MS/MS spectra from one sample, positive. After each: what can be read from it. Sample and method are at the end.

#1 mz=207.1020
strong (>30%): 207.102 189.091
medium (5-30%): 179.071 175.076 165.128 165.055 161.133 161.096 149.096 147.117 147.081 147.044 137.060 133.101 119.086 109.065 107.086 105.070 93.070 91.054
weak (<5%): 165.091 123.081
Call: Ion formula C12H15O3+; adduct and structure open. Estimated probability 0.99. Eluted at 511 s.
Fragment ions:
91.054 C7H7+
93.070 C7H9+
105.070 C8H9+
107.086 C8H11+
109.065 C7H9O+ (C5H6O2 lost)
119.086 C9H11+ (C3H4O3 lost)
123.081 C8H11O+ (C4H4O2 lost)
133.101 C10H13+ (C2H2O3 lost)
137.060 C8H9O2+ (C4H6O lost)
147.044 C9H7O2+ (C3H8O lost)
147.081 C10H11O+ (C2H4O2 lost)
149.096 C10H13O+ (C2H2O2 lost)
161.096 C11H13O+ (CH2O2 lost)
165.055 C9H9O3+ (C3H6 lost)
165.091 C10H13O2+ (C2H2O lost)
175.076 C11H11O2+ (CH4O lost)
179.071 C10H11O3+ (C2H4 lost)
189.091 C12H13O2+ (H2O lost)
207.102 C12H15O3+ precursor

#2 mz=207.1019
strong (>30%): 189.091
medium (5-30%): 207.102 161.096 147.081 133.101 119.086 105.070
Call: Ion formula C12H15O3+; adduct and structure open. Estimated probability 0.99. Eluted at 564 s.
Fragment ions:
105.070 C8H9+
119.086 C9H11+ (C3H4O3 lost)
133.101 C10H13+ (C2H2O3 lost)
147.081 C10H11O+ (C2H4O2 lost)
161.096 C11H13O+ (CH2O2 lost)
189.091 C12H13O2+ (H2O lost)
207.102 C12H15O3+ precursor

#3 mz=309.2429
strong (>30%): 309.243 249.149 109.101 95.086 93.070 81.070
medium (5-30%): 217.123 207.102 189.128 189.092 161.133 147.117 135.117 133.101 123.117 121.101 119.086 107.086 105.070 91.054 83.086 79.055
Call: Ion formula C19H33O3+; adduct and structure open. Estimated probability 1.00. Eluted at 564 s.
Fragment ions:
79.055 C6H7+
81.070 C6H9+
83.086 C6H11+
91.054 C7H7+
93.070 C7H9+
95.086 C7H11+
105.070 C8H9+
107.086 C8H11+
109.101 C8H13+
119.086 C9H11+
121.101 C9H13+
123.117 C9H15+
133.101 C10H13+
135.117 C10H15+
147.117 C11H15+
161.133 C12H17+
309.243 C19H33O3+ precursor

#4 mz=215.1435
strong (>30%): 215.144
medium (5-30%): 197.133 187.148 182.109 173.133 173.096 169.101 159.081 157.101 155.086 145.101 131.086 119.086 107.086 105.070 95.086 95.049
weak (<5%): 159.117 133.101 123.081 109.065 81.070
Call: Ion formula C15H19O+; adduct and structure open. Estimated probability 1.00. Eluted at 498 s.
Fragment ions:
81.070 C6H9+
95.049 C6H7O+
95.086 C7H11+
105.070 C8H9+
107.086 C8H11+
109.065 C7H9O+
119.086 C9H11+ (C6H8O lost)
123.081 C8H11O+ (C7H8 lost)
131.086 C10H11+ (C5H8O lost)
133.101 C10H13+ (C5H6O lost)
145.101 C11H13+ (C4H6O lost)
155.086 C12H11+ (C3H8O lost)
157.101 C12H13+ (C3H6O lost)
159.081 C11H11O+ (C4H8 lost)
159.117 C12H15+ (C3H4O lost)
169.101 C13H13+ (C2H6O lost)
173.096 C12H13O+ (C3H6 lost)
173.133 C13H17+ (C2H2O lost)
182.109 C14H14+•
187.148 C14H19+ (CO lost)
197.133 C15H17+ (H2O lost)
215.144 C15H19O+ precursor

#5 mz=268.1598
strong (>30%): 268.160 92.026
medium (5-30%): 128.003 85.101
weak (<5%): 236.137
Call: No confident match or formula. Eluted at 519 s.

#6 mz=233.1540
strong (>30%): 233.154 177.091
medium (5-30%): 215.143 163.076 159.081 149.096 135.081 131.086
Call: Ion formula C15H21O2+; adduct and structure open. Estimated probability 1.00. Eluted at 566 s.
Fragment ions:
131.086 C10H11+
135.081 C9H11O+ (C6H10O lost)
149.096 C10H13O+ (C5H8O lost)
159.081 C11H11O+ (C4H10O lost)
163.076 C10H11O2+ (C5H10 lost)
177.091 C11H13O2+ (C4H8 lost)
215.143 C15H19O+ (H2O lost)
233.154 C15H21O2+ precursor

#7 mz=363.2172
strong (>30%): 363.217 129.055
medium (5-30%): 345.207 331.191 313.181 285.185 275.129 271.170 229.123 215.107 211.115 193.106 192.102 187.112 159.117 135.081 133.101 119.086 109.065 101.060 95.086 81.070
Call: Ion C21H31O5+, likely [M+H]+ of C21H30O5; structure open. Estimated probability 0.83. Eluted at 554 s.
Fragment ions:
81.070 C6H9+
95.086 C7H11+
101.060 C5H9O2+
109.065 C7H9O+
119.086 C9H11+
129.055 C6H9O3+
133.101 C10H13+
135.081 C9H11O+
159.117 C12H15+
187.112 C13H15O+
215.107 C14H15O2+
229.123 C15H17O2+
271.170 C18H23O2+ (C3H8O3 lost)
275.129 C16H19O4+ (C5H12O lost)
285.185 C19H25O2+ (C2H6O3 lost)
313.181 C20H25O3+ (CH6O2 lost)
331.191 C20H27O4+ (CH4O lost)
345.207 C21H29O4+ (H2O lost)
363.217 C21H31O5+ precursor

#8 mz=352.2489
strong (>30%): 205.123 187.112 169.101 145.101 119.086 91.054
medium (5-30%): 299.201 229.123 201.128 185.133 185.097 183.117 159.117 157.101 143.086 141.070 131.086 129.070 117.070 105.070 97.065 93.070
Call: Ion C20H34NO4+, likely [M+NH4]+ of C20H30O4; structure open. Estimated probability 0.99. Eluted at 557 s.
Fragment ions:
91.054 C7H7+
93.070 C7H9+
97.065 C6H9O+
105.070 C8H9+
117.070 C9H9+
119.086 C9H11+
129.070 C10H9+
131.086 C10H11+
141.070 C11H9+
143.086 C11H11+
145.101 C11H13+
157.101 C12H13+
159.117 C12H15+
169.101 C13H13+
183.117 C14H15+
185.097 C13H13O+
185.133 C14H17+
187.112 C13H15O+
205.123 C13H17O2+
299.201 C20H27O2+ (2 H2O + NH3 lost)

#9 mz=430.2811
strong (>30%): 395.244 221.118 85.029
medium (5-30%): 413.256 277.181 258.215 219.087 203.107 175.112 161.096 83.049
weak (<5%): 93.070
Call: Ion formula C22H40NO7+; adduct and structure open. Estimated probability 0.91. Eluted at 524 s.
Fragment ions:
83.049 C5H7O+
85.029 C4H5O2+
93.070 C7H9+
161.096 C11H13O+
175.112 C12H15O+
203.107 C13H15O2+
219.087 C9H15O6+
221.118 C13H17O3+
395.244 C22H35O6+ (H2O + NH3 lost)

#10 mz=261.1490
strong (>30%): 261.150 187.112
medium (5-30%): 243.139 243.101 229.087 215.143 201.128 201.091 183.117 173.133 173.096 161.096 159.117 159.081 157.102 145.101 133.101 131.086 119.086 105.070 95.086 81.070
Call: Ion formula C16H21O3+; adduct and structure open. Estimated probability 1.00. Eluted at 517 s.
Fragment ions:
81.070 C6H9+
95.086 C7H11+
105.070 C8H9+
119.086 C9H11+
131.086 C10H11+
133.101 C10H13+
145.101 C11H13+
157.102 C12H13+
159.081 C11H11O+
159.117 C12H15+
161.096 C11H13O+
173.096 C12H13O+ (C4H8O2 lost)
173.133 C13H17+ (C3H4O3 lost)
183.117 C14H15+ (C2H6O3 lost)
187.112 C13H15O+ (C3H6O2 lost)
201.091 C13H13O2+ (C3H8O lost)
201.128 C14H17O+ (C2H4O2 lost)
215.143 C15H19O+ (CH2O2 lost)
243.139 C16H19O2+ (H2O lost)
261.150 C16H21O3+ precursor

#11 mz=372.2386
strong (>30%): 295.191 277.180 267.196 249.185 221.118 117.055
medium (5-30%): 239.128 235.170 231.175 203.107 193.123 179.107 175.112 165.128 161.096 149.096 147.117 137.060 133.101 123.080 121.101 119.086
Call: Ion C19H34NO6+, likely [M+NH4]+ of C19H30O6; structure open. Estimated probability 0.95. Eluted at 562 s.
Fragment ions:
117.055 C5H9O3+
119.086 C9H11+
121.101 C9H13+
123.080 C8H11O+
133.101 C10H13+
137.060 C8H9O2+
147.117 C11H15+
149.096 C10H13O+
161.096 C11H13O+
165.128 C11H17O+
175.112 C12H15O+
179.107 C11H15O2+
193.123 C12H17O2+
203.107 C13H15O2+
231.175 C16H23O+
235.170 C15H23O2+
239.128 C13H19O4+
249.185 C16H25O2+
267.196 C16H27O3+
277.180 C17H25O3+ (C2H9NO3 lost)
295.191 C17H27O4+ (C2H7NO2 lost)

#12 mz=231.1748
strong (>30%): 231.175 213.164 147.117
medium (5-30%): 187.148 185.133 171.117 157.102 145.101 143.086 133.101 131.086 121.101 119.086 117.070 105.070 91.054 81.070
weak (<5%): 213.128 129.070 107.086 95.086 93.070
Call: Ion formula C16H23O+; adduct and structure open. Estimated probability 1.00. Eluted at 550 s.
Fragment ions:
81.070 C6H9+
91.054 C7H7+
93.070 C7H9+
95.086 C7H11+
105.070 C8H9+
107.086 C8H11+
117.070 C9H9+
119.086 C9H11+
121.101 C9H13+
129.070 C10H9+
131.086 C10H11+
133.101 C10H13+ (C6H10O lost)
143.086 C11H11+ (C5H12O lost)
145.101 C11H13+ (C5H10O lost)
147.117 C11H15+ (C5H8O lost)
157.102 C12H13+ (C4H10O lost)
171.117 C13H15+ (C3H8O lost)
185.133 C14H17+ (C2H6O lost)
187.148 C14H19+ (C2H4O lost)
213.164 C16H21+ (H2O lost)
231.175 C16H23O+ precursor

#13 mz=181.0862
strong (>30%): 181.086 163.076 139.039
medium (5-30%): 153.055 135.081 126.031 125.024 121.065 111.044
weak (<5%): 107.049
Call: Ion C10H13O3+, likely [M+H]+ of C10H12O3; structure open. Estimated probability 0.88. Eluted at 533 s.
Fragment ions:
107.049 C7H7O+ (C3H6O2 lost)
111.044 C6H7O2+ (C4H6O lost)
121.065 C8H9O+ (C2H4O2 lost)
125.024 C6H5O3+ (C4H8 lost)
135.081 C9H11O+ (CH2O2 lost)
139.039 C7H7O3+ (C3H6 lost)
153.055 C8H9O3+ (C2H4 lost)
163.076 C10H11O2+ (H2O lost)
181.086 C10H13O3+ precursor

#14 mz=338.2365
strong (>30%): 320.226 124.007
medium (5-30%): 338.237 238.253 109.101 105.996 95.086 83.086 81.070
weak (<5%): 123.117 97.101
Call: Ion C16H36NO4S+, likely [M+H]+ of C16H35NO4S; structure open. Likely class: Organic sulfonic acids and derivatives. Estimated probability 0.99. Eluted at 567 s.
Fragment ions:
81.070 C6H9+
83.086 C6H11+
95.086 C7H11+
97.101 C7H13+
105.996 C2H4NO2S+
109.101 C8H13+
123.117 C9H15+
124.007 C2H6NO3S+
238.253 C16H32N+ (H4O4S lost)
320.226 C16H34NO3S+ (H2O lost)
338.237 C16H36NO4S+ precursor
Structure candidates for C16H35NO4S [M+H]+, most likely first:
CCCCCCCCCCCCCC(O)C(N)CS(=O)(=O)O (in silico) (0.14)
CCCCCCCCCCCCC(O)CC(N)CS(=O)(=O)O (in silico) (0.04)
not listed (0.82)

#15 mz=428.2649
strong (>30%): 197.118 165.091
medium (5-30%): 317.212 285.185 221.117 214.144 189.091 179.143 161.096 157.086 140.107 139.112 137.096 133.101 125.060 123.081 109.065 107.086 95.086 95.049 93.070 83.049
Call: Ion formula C22H38NO7+; adduct and structure open. Estimated probability 1.00. Eluted at 508 s.
Fragment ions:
83.049 C5H7O+
93.070 C7H9+
95.049 C6H7O+
95.086 C7H11+
107.086 C8H11+
109.065 C7H9O+
123.081 C8H11O+
125.060 C7H9O2+
133.101 C10H13+
137.096 C9H13O+
139.112 C9H15O+
140.107 C8H14NO+
157.086 C8H13O3+
161.096 C11H13O+
165.091 C10H13O2+
179.143 C12H19O+
189.091 C12H13O2+
197.118 C11H17O3+
214.144 C11H20NO3+
221.117 C13H17O3+
285.185 C19H25O2+
317.212 C20H29O3+

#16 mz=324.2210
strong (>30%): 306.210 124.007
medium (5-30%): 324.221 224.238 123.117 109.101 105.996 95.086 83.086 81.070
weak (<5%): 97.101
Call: Ion C15H34NO4S+, likely [M+H]+ of C15H33NO4S; structure open. Estimated probability 0.97. Eluted at 535 s.
Fragment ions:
81.070 C6H9+
83.086 C6H11+
95.086 C7H11+
97.101 C7H13+
105.996 C2H4NO2S+
109.101 C8H13+
123.117 C9H15+
124.007 C2H6NO3S+
224.238 C15H30N+ (H4O4S lost)
306.210 C15H32NO3S+ (H2O lost)
324.221 C15H34NO4S+ precursor
Structure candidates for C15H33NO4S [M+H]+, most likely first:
CCCCCCCCCCCCC(O)C(N)CS(=O)(=O)O (in silico) (0.13)
CC(C)CCCCCCCCCC(O)C(N)CS(=O)(=O)O (in silico) (0.03)
not listed (0.84)

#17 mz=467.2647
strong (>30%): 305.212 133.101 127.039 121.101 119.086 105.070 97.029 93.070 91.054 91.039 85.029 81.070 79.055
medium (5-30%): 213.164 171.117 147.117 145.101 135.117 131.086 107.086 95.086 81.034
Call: Ion formula C25H39O8+; adduct and structure open. Estimated probability 0.96. Eluted at 549 s.
Fragment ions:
79.055 C6H7+
81.034 C5H5O+
81.070 C6H9+
85.029 C4H5O2+
91.039 C3H7O3+
91.054 C7H7+
93.070 C7H9+
95.086 C7H11+
97.029 C5H5O2+
105.070 C8H9+
107.086 C8H11+
119.086 C9H11+
121.101 C9H13+
127.039 C6H7O3+
131.086 C10H11+
133.101 C10H13+
135.117 C10H15+
145.101 C11H13+
147.117 C11H15+
171.117 C13H15+
213.164 C16H21+
305.212 C19H29O3+

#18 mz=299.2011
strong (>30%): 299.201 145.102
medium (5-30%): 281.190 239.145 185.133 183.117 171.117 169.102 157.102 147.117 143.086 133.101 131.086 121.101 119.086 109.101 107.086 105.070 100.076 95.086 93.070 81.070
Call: Ion formula C20H27O2+; adduct and structure open. Estimated probability 1.00. Eluted at 559 s.
Fragment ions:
81.070 C6H9+
93.070 C7H9+
95.086 C7H11+
105.070 C8H9+
107.086 C8H11+
109.101 C8H13+
119.086 C9H11+
121.101 C9H13+
131.086 C10H11+
133.101 C10H13+
143.086 C11H11+
145.102 C11H13+
147.117 C11H15+
157.102 C12H13+
169.102 C13H13+
171.117 C13H15+
183.117 C14H15+
185.133 C14H17+
281.190 C20H25O+ (H2O lost)
299.201 C20H27O2+ precursor

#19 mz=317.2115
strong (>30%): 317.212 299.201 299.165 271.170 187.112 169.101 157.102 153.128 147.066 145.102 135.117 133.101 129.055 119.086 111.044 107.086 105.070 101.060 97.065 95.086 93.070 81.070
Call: Ion formula C20H29O3+; adduct and structure open. Estimated probability 0.99. Eluted at 511 s.
Fragment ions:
81.070 C6H9+
93.070 C7H9+
95.086 C7H11+
97.065 C6H9O+
101.060 C5H9O2+
105.070 C8H9+
107.086 C8H11+
111.044 C6H7O2+
119.086 C9H11+
129.055 C6H9O3+
133.101 C10H13+
135.117 C10H15+
145.102 C11H13+
153.128 C10H17O+
157.102 C12H13+
169.101 C13H13+
187.112 C13H15O+
271.170 C18H23O2+ (C2H6O lost)
299.201 C20H27O2+ (H2O lost)
317.212 C20H29O3+ precursor

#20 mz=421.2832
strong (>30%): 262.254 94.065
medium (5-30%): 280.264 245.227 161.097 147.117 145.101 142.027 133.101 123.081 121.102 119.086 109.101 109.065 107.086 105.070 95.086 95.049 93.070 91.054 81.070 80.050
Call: Ion C20H42N2O5P+, likely [M+H]+ of C20H41N2O5P; structure open. Estimated probability 0.93. Eluted at 529 s.
Fragment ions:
80.050 C5H6N+
81.070 C6H9+
91.054 C7H7+
93.070 C7H9+
94.065 C6H8N+
95.049 C6H7O+
95.086 C7H11+
105.070 C8H9+
107.086 C8H11+
109.065 C7H9O+
109.101 C8H13+
119.086 C9H11+
121.102 C9H13+
123.081 C8H11O+
133.101 C10H13+
142.027 C2H9NO4P+
145.101 C11H13+
147.117 C11H15+
161.097 C11H13O+
245.227 C18H29+
262.254 C18H32N+
280.264 C18H34NO+
Structure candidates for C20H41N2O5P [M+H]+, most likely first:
CCCCCCCCCC=CCCC=CC(O)C(N)COP(=O)(O)OCCN (in silico) (0.16)
not listed (0.84)

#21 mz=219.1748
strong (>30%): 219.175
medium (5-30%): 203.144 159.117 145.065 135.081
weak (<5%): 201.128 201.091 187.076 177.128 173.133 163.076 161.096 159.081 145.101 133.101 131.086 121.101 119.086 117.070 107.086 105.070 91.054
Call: Ion formula C15H23O+; adduct and structure open. Estimated probability 1.00. Eluted at 540 s.
Fragment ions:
91.054 C7H7+
105.070 C8H9+
107.086 C8H11+
117.070 C9H9+
119.086 C9H11+
121.101 C9H13+ (C6H10O lost)
131.086 C10H11+ (C5H12O lost)
133.101 C10H13+ (C5H10O lost)
135.081 C9H11O+ (C6H12 lost)
145.101 C11H13+ (C4H10O lost)
159.117 C12H15+ (C3H8O lost)
161.096 C11H13O+ (C4H10 lost)
173.133 C13H17+ (C2H6O lost)
177.128 C12H17O+ (C3H6 lost)
203.144 C14H19O+ (CH4 lost)
219.175 C15H23O+ precursor

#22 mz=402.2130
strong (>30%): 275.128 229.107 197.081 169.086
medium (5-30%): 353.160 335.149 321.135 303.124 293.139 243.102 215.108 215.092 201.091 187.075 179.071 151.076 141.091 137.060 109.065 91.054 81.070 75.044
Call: Ion C19H32NO8+, likely [M+NH4]+ of C19H28O8; structure open. Estimated probability 0.99. Eluted at 552 s.
Fragment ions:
75.044 C3H7O2+
81.070 C6H9+
91.054 C7H7+
109.065 C7H9O+
137.060 C8H9O2+
141.091 C8H13O2+
151.076 C9H11O2+
169.086 C9H13O3+
179.071 C10H11O3+
187.075 C12H11O2+
197.081 C10H13O4+
201.091 C13H13O2+
215.092 C10H15O5+
215.108 C14H15O2+
229.107 C11H17O5+
275.128 C16H19O4+
293.139 C16H21O5+
303.124 C17H19O5+ (C2H13NO3 lost)
335.149 C18H23O6+ (CH9NO2 lost)
353.160 C18H25O7+ (CH7NO lost)

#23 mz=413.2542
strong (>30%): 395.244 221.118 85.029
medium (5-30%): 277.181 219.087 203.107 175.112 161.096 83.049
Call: Tentative composition C22H37O7+. Estimated probability 0.80. Eluted at 523 s.
Fragment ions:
83.049 C5H7O+
85.029 C4H5O2+
161.096 C11H13O+
175.112 C12H15O+
203.107 C13H15O2+
219.087 C9H15O6+
221.118 C13H17O3+
277.181 C17H25O3+
395.244 C22H35O6+ (H2O lost)

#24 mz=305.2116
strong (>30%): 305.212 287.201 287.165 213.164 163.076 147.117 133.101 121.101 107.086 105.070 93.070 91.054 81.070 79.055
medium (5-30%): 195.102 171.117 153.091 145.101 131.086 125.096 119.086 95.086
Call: Ion formula C19H29O3+; adduct and structure open. Estimated probability 1.00. Eluted at 550 s.
Fragment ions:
79.055 C6H7+
81.070 C6H9+
91.054 C7H7+
93.070 C7H9+
95.086 C7H11+
105.070 C8H9+
107.086 C8H11+
119.086 C9H11+
121.101 C9H13+
125.096 C8H13O+
131.086 C10H11+
133.101 C10H13+
145.101 C11H13+
147.117 C11H15+
153.091 C9H13O2+
163.076 C10H11O2+
171.117 C13H15+
195.102 C11H15O3+
213.164 C16H21+ (C3H8O3 lost)
287.201 C19H27O2+ (H2O lost)
305.212 C19H29O3+ precursor

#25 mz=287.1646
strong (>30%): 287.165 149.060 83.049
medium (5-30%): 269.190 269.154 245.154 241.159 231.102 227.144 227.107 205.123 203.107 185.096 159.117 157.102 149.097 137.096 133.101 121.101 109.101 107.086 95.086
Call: Ion formula C18H23O3+; adduct and structure open. Estimated probability 1.00. Eluted at 553 s.
Fragment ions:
83.049 C5H7O+
95.086 C7H11+
107.086 C8H11+
109.101 C8H13+
121.101 C9H13+
133.101 C10H13+
137.096 C9H13O+
149.060 C9H9O2+
149.097 C10H13O+
157.102 C12H13+
159.117 C12H15+
185.096 C13H13O+
203.107 C13H15O2+ (C5H8O lost)
205.123 C13H17O2+ (C5H6O lost)
227.107 C15H15O2+ (C3H8O lost)
227.144 C16H19O+ (C2H4O2 lost)
231.102 C14H15O3+ (C4H8 lost)
241.159 C17H21O+ (CH2O2 lost)
245.154 C16H21O2+ (C2H2O lost)
269.154 C18H21O2+ (H2O lost)
287.165 C18H23O3+ precursor

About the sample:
Source given for the study: environmental samples
Mass spectrometer: Q Exactive
Sample: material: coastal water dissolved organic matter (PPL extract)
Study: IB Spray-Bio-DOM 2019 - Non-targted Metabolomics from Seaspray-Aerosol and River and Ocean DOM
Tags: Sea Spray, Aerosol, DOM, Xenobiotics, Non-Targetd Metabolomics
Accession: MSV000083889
